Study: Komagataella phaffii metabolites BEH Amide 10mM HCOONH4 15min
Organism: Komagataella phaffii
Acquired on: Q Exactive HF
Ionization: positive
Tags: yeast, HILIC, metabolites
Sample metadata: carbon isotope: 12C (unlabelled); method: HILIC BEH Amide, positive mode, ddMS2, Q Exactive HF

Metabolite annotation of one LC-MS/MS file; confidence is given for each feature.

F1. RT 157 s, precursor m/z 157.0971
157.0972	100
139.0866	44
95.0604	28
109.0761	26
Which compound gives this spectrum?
C7H13N2O2+; most likely C7H12N2O2 as [M+H]+. No structure assigned.
Chance of each structure for C7H12N2O2 [M+H]+: Cn1cncc1CC(O)CO (in silico) (12%); Cc1[nH]cnc1CC(O)CO (in silico) (3%); Cn1cnc(CC(O)CO)c1 (in silico) (3%); something else (82%)
Peak formulas, by exact mass: 95.0604: C5H7N2+ loss of C2H6O2; 109.0761: C6H9N2+ loss of CH4O2; 139.0866: C7H11N2O+ loss of H2O; 157.0972: precursor

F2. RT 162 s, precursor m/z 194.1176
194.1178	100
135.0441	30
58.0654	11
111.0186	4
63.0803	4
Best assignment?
C11H16NO2+; most likely C11H15NO2 as [M+H]+. No structure assigned.
Chance of each structure for C11H15NO2 [M+H]+: 1,3-Benzodioxolylbutanamine, CCC(N)Cc1ccc2c(c1)OCO2 (14%); something else (86%)
Peak formulas, by exact mass: 58.0654: C3H8N+ loss of C8H8O2; 135.0441: C8H7O2+ loss of C3H9N; 194.1178: precursor

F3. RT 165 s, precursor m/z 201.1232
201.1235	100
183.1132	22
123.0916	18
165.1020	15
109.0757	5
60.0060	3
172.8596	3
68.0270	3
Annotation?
The ion is C9H17N2O3+.
Peak formulas, by exact mass: 109.0757: C6H9N2+ loss of C3H8O3; 123.0916: C7H11N2+ loss of C2H6O3; 165.1020: C9H13N2O+ loss of 2 H2O; 183.1132: C9H15N2O2+ loss of H2O; 201.1235: precursor

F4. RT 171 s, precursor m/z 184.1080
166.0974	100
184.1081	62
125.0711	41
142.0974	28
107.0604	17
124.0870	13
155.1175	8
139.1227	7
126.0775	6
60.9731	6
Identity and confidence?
C8H14N3O2+; most likely C8H13N3O2 as [M+H]+. No structure assigned.
Chance of each structure for C8H13N3O2 [M+H]+: N-[(2S)-1-hydroxy-3-(1H-imidazol-5-yl)propan-2-yl]acetamide, CC(=O)NC(CO)Cc1c[nH]cn1 (in silico) (21%); something else (79%)
Peak formulas, by exact mass: 107.0604: C6H7N2+ loss of C2H7NO2; 124.0870: C6H10N3+ loss of C2H4O2; 125.0711: C6H9N2O+ loss of C2H5NO; 142.0974: C6H12N3O+ loss of C2H2O; 166.0974: C8H12N3O+ loss of H2O; 184.1081: precursor

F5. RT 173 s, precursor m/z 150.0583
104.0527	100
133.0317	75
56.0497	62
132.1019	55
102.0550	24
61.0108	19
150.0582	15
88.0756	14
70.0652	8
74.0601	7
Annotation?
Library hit: Methionine; C5H11NO2S; [M+H]+; C(=O)(O)C(N)CCSC.
Peak formulas, by exact mass: 56.0497: C3H6N+ loss of C2H6O2S; 61.0108: C2H5S+ loss of C3H7NO2; 74.0601: C3H8NO+ loss of C2H4OS; 102.0550: C4H8NO2+ loss of CH4S; 104.0527: C4H10NS+ loss of CH2O2; 133.0317: C5H9O2S+ loss of NH3; 150.0582: precursor

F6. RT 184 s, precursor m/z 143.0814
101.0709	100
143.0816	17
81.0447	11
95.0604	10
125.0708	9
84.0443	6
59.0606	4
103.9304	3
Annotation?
The ion is C6H11N2O2+.
Peak formulas, by exact mass: 59.0606: C2H7N2+ loss of C4H4O2; 81.0447: C4H5N2+ loss of C2H6O2; 84.0443: C4H6NO+ loss of C2H5NO; 95.0604: C5H7N2+ loss of CH4O2; 101.0709: C4H9N2O+ loss of C2H2O; 125.0708: C6H9N2O+ loss of H2O; 143.0816: precursor

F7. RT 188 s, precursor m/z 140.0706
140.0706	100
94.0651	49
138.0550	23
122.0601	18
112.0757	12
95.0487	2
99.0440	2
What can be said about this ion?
The ion is C7H10NO2+.
Peak formulas, by exact mass: 94.0651: C6H8N+ loss of CH2O2; 112.0757: C6H10NO+ loss of CO; 122.0601: C7H8NO+ loss of H2O; 140.0706: precursor

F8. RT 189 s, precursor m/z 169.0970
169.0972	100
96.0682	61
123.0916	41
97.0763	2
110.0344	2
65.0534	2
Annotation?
C8H13N2O2+; most likely C8H12N2O2 as [M+H]+. No structure assigned.
Peak formulas, by exact mass: 123.0916: C7H11N2+ loss of CH2O2; 169.0972: precursor
